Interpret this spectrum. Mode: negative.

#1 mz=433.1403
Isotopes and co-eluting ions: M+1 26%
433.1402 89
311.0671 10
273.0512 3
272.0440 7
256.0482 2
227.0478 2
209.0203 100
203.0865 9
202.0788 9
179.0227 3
Formula only (level 4): C24H22N2O6, [M-H]-. Elutes at 20 s. Energy setting: 40.
Fragment ions: 209.0203 C8H5N2O5- | 311.0671 C16H11N2O5- | 433.1402 precursor

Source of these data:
MS platform: Thermo Orbitrap Exploris 120
Run type: pooled QC
This injection: chromatography: HILIC; Atlantis Premier BEH Z-HILIC Column (2.1 × 100 mm, 1.7 μm); material: Tumor cells
Dataset: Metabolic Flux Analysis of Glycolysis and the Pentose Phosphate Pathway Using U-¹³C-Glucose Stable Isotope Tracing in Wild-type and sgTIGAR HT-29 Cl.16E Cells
